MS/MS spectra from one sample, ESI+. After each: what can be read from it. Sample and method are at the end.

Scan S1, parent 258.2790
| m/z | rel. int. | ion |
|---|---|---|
| 51.938 | 46 |  |
| 58.066 | 490 | C3H8N+ |
| 62.061 | 61 | C2H8NO+ |
| 83.914 | 65 |  |
| 108.028 | 56 |  |
| 111.948 | 55 |  |
| 162.023 | 59 |  |
| 258.279 | 999 | precursor |
Annotation: The ion is C16H36NO+. It comes off at 373 s.

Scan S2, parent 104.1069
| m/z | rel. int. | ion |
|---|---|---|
| 56.050 | 50 | C3H6N+ |
| 58.066 | 33 | C3H8N+ dimethyliminium |
| 59.073 | 5 |  |
| 60.081 | 224 | C3H10N+ protonated trimethylamine |
| 61.011 | 114 |  |
| 104.107 | 999 | precursor |
Annotation: C5H14NO, seen as [M]+; assigned to Choline, C[N+](C)(C)CCO. Likely class: Organonitrogen compounds. It comes off at 19 s.
Ranked candidates for C5H14NO [M]+: 0.96 Choline, C[N+](C)(C)CCO; 0.04 other

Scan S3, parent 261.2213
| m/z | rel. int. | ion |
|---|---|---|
| 57.070 | 302 | C4H9+ |
| 67.055 | 545 | C5H7+ |
| 69.070 | 174 | C5H9+ |
| 81.070 | 717 | C6H9+ |
| 83.086 | 129 | C6H11+ |
| 91.054 | 113 | C7H7+ |
| 93.070 | 429 | C7H9+ |
| 95.086 | 999 | C7H11+ |
| 97.101 | 105 | C7H13+ |
| 105.070 | 119 | C8H9+ |
| 107.085 | 318 | C8H11+ |
| 109.101 | 507 | C8H13+ |
| 119.085 | 177 | C9H11+ |
| 121.101 | 297 | C9H13+ |
| 123.116 | 158 | C9H15+ |
| 133.101 | 409 | C10H13+ |
| 135.117 | 137 | C10H15+ |
| 147.117 | 320 | C11H15+ |
| 149.133 | 180 | C11H17+ |
| 161.133 | 130 | C12H17+ |
| 163.149 | 100 | C12H19+ |
| 245.226 | 905 |  |
Annotation: The ion is C18H29O+. It comes off at 413 s.

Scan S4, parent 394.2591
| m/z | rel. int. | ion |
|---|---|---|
| 62.993 | 50 |  |
| 79.988 | 55 |  |
| 80.948 | 57 |  |
| 95.933 | 68 |  |
| 96.094 | 64 |  |
| 173.225 | 61 |  |
| 376.248 | 999 | C22H34NO4+ |
| 377.253 | 66 |  |
| 394.258 | 441 | precursor |
Annotation: The ion is C22H36NO5+. It comes off at 267 s.
Ranked candidates for C22H35NO5 [M+H]+: 0.09 CC[N+]1([O-])CC2(C)CCC(O)C34C2CC(C31)C12CCC(CC14)C(O)(CO)C2O; 0.04 CCN1CC2(C)CCC(O)C34C1C(C(O)C23)C12CC(CCC14)C(O)(CO)C2O; 0.04 Paniculamine, CC[N+]1([O-])CC2(C)CC(O)CC34C2CC(C31)C12CCC(CC14)C(O)(CO)C2O; 0.83 other

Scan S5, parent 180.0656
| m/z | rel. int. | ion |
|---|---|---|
| 56.965 | 346 |  |
| 63.904 | 55 |  |
| 73.062 | 67 |  |
| 84.960 | 62 |  |
| 90.033 | 64 |  |
| 97.991 | 95 |  |
| 105.034 | 999 | C7H5O+ |
| 116.002 | 156 |  |
| 116.972 | 136 |  |
| 120.979 | 65 |  |
| 134.012 | 123 |  |
Annotation: The ion is C9H10NO3+. Likely class: Benzene and substituted derivatives. It comes off at 91 s.

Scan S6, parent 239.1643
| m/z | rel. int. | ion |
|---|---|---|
| 57.943 | 57 |  |
| 60.893 | 49 |  |
| 60.928 | 50 |  |
| 64.084 | 62 |  |
| 97.065 | 85 | C6H9O+ |
| 109.101 | 156 | C8H13+ |
| 125.060 | 60 | C7H9O2+ |
| 135.116 | 66 | C10H15+ |
| 142.159 | 94 |  |
| 182.143 | 74 |  |
| 197.153 | 76 | C12H21O2+ |
| 211.169 | 127 | C13H23O2+ |
| 239.164 | 999 | precursor |
Annotation: Ion formula probably C14H23O3+. It comes off at 252 s.
Ranked candidates for C14H22O3 [M+H]+: 0.32 geranyl acetoacetate, CC(=O)CC(=O)OCC=C(C)CCC=C(C)C; 0.68 other

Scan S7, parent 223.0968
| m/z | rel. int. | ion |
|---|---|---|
| 81.070 | 48 | C6H9+ |
| 93.070 | 56 | C7H9+ |
| 95.085 | 38 |  |
| 97.065 | 110 | C6H9O+ |
| 107.086 | 57 | C8H11+ |
| 109.102 | 35 |  |
| 119.085 | 28 |  |
| 121.101 | 31 |  |
| 131.086 | 27 |  |
| 145.101 | 30 |  |
| 147.117 | 38 |  |
| 163.075 | 43 | C10H11O2+ |
| 181.086 | 999 | C10H13O3+ |
| 182.089 | 33 |  |
| 187.148 | 43 |  |
Annotation: The ion is C12H15O4+. It comes off at 266 s.

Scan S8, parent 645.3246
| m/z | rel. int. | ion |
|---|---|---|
| 62.984 | 53 | C2NaO+ |
| 179.068 | 112 | C8H12NaO3+ |
| 346.219 | 54 |  |
| 376.268 | 69 |  |
| 451.281 | 113 | C27H40NaO4+ |
| 469.292 | 999 | C27H42NaO5+ |
| 470.295 | 89 |  |
| 474.115 | 66 |  |
Annotation: Ion C33H50NaO11+, likely [M+Na]+ of C33H50O11; structure open. It comes off at 326 s.

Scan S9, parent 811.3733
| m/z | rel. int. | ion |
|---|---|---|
| 83.061 | 81 | C4H7N2+ |
| 86.097 | 26 |  |
| 110.071 | 999 | C5H8N3+ |
| 138.066 | 28 |  |
| 159.092 | 322 | C10H11N2+ |
| 165.077 | 115 | C7H9N4O+ |
| 169.076 | 31 |  |
| 170.060 | 32 |  |
| 178.134 | 36 |  |
| 204.103 | 20 |  |
| 216.100 | 29 |  |
| 224.119 | 75 | C14H14N3+ |
| 227.275 | 20 |  |
| 228.099 | 23 |  |
| 251.150 | 24 |  |
| 296.150 | 278 |  |
| 306.120 | 112 | C13H16N5O4+ |
| 316.126 | 21 |  |
| 324.145 | 245 |  |
| 457.725 | 20 |  |
| 499.233 | 21 |  |
| 632.398 | 26 |  |
Annotation: The ion is C37H51N10O11+. It comes off at 189 s.

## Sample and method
Species: Homo sapiens
Mass spectrometer: Q Exactive
Study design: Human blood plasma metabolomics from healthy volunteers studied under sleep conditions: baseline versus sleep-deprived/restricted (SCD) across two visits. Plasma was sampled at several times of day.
This injection: extract: methanol-water (4:1); clinical group: sleep deprivation; sampling clock time: 11:15; time: Visit1; material: blood plasma; method: C18 positive mode Q Exactive
Title: ONR Primary - Human-Plasma
Repository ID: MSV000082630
